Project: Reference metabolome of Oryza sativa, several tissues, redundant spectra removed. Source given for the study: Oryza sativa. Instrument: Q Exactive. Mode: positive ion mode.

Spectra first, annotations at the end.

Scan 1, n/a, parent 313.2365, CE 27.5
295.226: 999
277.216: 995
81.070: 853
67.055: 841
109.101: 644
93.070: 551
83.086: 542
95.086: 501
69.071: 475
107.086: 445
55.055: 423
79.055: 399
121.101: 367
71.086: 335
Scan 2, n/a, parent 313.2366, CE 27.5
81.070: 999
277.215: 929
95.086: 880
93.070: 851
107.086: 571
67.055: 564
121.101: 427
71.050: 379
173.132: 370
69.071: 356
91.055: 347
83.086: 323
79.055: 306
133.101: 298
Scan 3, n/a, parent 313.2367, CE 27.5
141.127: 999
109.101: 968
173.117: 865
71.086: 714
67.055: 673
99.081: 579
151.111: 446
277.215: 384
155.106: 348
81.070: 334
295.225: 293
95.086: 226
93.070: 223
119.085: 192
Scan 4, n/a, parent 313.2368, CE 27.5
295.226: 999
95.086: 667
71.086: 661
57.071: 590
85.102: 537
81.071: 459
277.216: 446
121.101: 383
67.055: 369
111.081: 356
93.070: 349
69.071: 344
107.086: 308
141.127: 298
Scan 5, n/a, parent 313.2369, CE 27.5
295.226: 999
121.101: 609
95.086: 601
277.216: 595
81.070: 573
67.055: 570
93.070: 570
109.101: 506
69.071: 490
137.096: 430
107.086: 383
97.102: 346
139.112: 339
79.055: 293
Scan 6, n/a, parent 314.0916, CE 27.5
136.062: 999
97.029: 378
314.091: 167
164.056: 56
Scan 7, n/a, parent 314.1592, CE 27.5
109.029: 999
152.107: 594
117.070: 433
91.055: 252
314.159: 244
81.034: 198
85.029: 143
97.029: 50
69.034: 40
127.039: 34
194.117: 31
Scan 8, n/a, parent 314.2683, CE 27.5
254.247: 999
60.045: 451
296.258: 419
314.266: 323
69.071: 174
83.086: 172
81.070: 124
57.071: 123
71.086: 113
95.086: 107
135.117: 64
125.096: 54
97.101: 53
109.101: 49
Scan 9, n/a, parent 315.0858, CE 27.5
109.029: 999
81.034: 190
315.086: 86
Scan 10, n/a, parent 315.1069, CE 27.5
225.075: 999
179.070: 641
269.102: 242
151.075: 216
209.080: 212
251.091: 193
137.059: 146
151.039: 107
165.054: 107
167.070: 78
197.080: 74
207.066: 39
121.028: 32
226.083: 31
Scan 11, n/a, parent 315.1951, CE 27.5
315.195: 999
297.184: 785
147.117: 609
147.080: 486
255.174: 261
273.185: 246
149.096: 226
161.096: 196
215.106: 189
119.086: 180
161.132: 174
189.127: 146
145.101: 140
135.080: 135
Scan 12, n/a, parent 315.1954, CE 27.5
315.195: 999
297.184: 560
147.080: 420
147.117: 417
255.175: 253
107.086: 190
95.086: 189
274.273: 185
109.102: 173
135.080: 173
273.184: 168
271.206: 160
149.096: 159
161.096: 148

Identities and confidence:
1 (313.2365): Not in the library, but it fragments like FA 18:3;O offset by +18.0106 = +H2O. (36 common, 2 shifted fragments) Ion formula C18H33O4+. Probably water added: a hydrated form, or a less dehydrated ion of the same compound; the site is not known. The formula is firmer than the structure.
Peak assignments: 295.226 C18H31O3+ (H2O lost); 277.216 C18H29O2+ (2 H2O lost); 121.101 C9H13+; 109.101 C8H13+; 107.086 C8H11+; 95.086 C7H11+; 93.070 C7H9+; 83.086 C6H11+; 81.070 C6H9+; 79.055 C6H7+; 71.086 C5H11+; 69.071 C5H9+; 67.055 C5H7+; 55.055 C4H7+
2 (313.2366): Composition C18H33O4+; not identified further.
Peak assignments: 133.101 C10H13+; 121.101 C9H13+; 107.086 C8H11+; 95.086 C7H11+; 93.070 C7H9+; 91.055 C7H7+; 83.086 C6H11+; 81.070 C6H9+; 79.055 C6H7+; 71.050 C4H7O+; 69.071 C5H9+; 67.055 C5H7+
3 (313.2367): Composition C18H33O4+; not identified further.
Peak assignments: 173.117 C9H17O3+; 155.106 C9H15O2+; 151.111 C10H15O+; 141.127 C9H17O+; 119.085 C9H11+; 109.101 C8H13+; 99.081 C6H11O+; 95.086 C7H11+; 93.070 C7H9+; 81.070 C6H9+; 71.086 C5H11+; 67.055 C5H7+
4 (313.2368): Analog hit: 8-hydroxy-8-(3-octyloxiran-2-yl)octanoic acid | CCCCCCCCC1OC1C(O)CCCCCCC(=O)O | [M+H-H2O]+ | delta +15.9949 | +O. (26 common, 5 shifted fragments) Ion formula C18H33O4+. Reads as an extra oxygen (hydroxylated or oxidized form). The scaffold is a hypothesis.
Peak assignments: 295.226 C18H31O3+ (H2O lost); 277.216 C18H29O2+ (2 H2O lost); 141.127 C9H17O+; 121.101 C9H13+; 111.081 C7H11O+; 107.086 C8H11+; 95.086 C7H11+; 93.070 C7H9+; 85.102 C6H13+; 81.071 C6H9+; 71.086 C5H11+; 69.071 C5H9+; 67.055 C5H7+; 57.071 C4H9+
5 (313.2369): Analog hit: FA 18:2;O3 | [M+H-H2O]+ | delta +2.0157 | +H2. (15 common, 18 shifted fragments) Ion formula C18H33O4+. Probably two more hydrogens (a reduced form); the site is not known. Treat the relationship as a lead only.
Peak assignments: 295.226 C18H31O3+ (H2O lost); 277.216 C18H29O2+ (2 H2O lost); 139.112 C9H15O+; 137.096 C9H13O+; 121.101 C9H13+; 109.101 C8H13+; 107.086 C8H11+; 97.102 C7H13+; 95.086 C7H11+; 93.070 C7H9+; 81.070 C6H9+; 79.055 C6H7+; 69.071 C5H9+; 67.055 C5H7+
6 (314.0916): [M+H]+, C11H15N5O4S, CS(=O)CC1OC(n2cnc3c(N)ncnc32)C(O)C1O, 5'-Deoxy-5'-(methylsulfinyl)adenosine [level 2]. Compound class: 5'-deoxyribonucleosides.
Peak assignments: 314.091 C11H16N5O4S+ (precursor); 164.056 C6H6N5O+; 136.062 C5H6N5+ protonated adenine; 97.029 C5H5O2+
7 (314.1592): C15H24NO6+; most likely C15H23NO6 as [M+H]+. No structure assigned.
Structure candidates for C15H23NO6 [M+H]+, most likely first: 7% NC(COC1OC(CO)C(O)C(O)C1O)Cc1ccccc1 (in silico); 3% OCC(Cc1ccccc1)NC1OC(CO)C(O)C(O)C1O (in silico); 90% none of these
Peak assignments: 314.159 C15H24NO6+ (precursor); 152.107 C9H14NO+; 117.070 C9H9+; 109.029 C6H5O2+; 97.029 C5H5O2+; 91.055 C7H7+; 85.029 C4H5O2+; 81.034 C5H5O+; 69.034 C4H5O+
8 (314.2683): C18H36NO3+; most likely C18H35NO3 as [M+H]+. No structure assigned. Class: Fatty Acyls.
Peak assignments: 314.266 C18H36NO3+ (precursor); 296.258 C18H34NO2+ (H2O lost); 254.247 C16H32NO+ (C2H4O2 lost); 135.117 C10H15+; 125.096 C8H13O+; 109.101 C8H13+; 97.101 C7H13+; 95.086 C7H11+; 83.086 C6H11+; 81.070 C6H9+; 71.086 C5H11+; 69.071 C5H9+; 60.045 C2H6NO+; 57.071 C4H9+
9 (315.0858): C17H15O6+; most likely C17H14O6 as [M+H]+. No structure assigned.
Structure candidates for C17H14O6 [M+H]+, most likely first: 7% COC(=O)c1c(C)oc2ccc(OCc3ccc(C=O)o3)cc12 (in silico); 4% COc1ccc2c(CC(=O)OCc3ccc(C=O)o3)coc2c1 (in silico); 89% none of these
Peak assignments: 315.086 C17H15O6+ (precursor); 109.029 C6H5O2+; 81.034 C5H5O+
10 (315.1069): C14H19O8+; most likely C14H18O8 as [M+H]+. No structure assigned.
Peak assignments: 269.102 C13H17O6+ (CH2O2 lost); 251.091 C13H15O5+ (CH2O2 + H2O lost); 225.075 C11H13O5+ (C3H6O3 lost); 197.080 C10H13O4+; 179.070 C10H11O3+; 167.070 C9H11O3+; 165.054 C9H9O3+; 151.075 C9H11O2+; 151.039 C8H7O3+; 137.059 C8H9O2+
11 (315.1951): Composition C20H27O3+; not identified further.
Peak assignments: 315.195 C20H27O3+ (precursor); 297.184 C20H25O2+ (H2O lost); 273.185 C18H25O2+ (C2H2O lost); 255.174 C18H23O+ (C2H4O2 lost); 215.106 C14H15O2+; 189.127 C13H17O+; 161.132 C12H17+; 161.096 C11H13O+; 149.096 C10H13O+; 147.117 C11H15+; 147.080 C10H11O+; 145.101 C11H13+; 135.080 C9H11O+; 119.086 C9H11+
12 (315.1954): Composition C20H27O3+; not identified further.
Peak assignments: 315.195 C20H27O3+ (precursor); 297.184 C20H25O2+ (H2O lost); 273.184 C18H25O2+ (C2H2O lost); 271.206 C19H27O+ (CO2 lost); 255.175 C18H23O+ (C2H4O2 lost); 161.096 C11H13O+; 149.096 C10H13O+; 147.117 C11H15+; 147.080 C10H11O+; 135.080 C9H11O+; 109.102 C8H13+; 107.086 C8H11+; 95.086 C7H11+
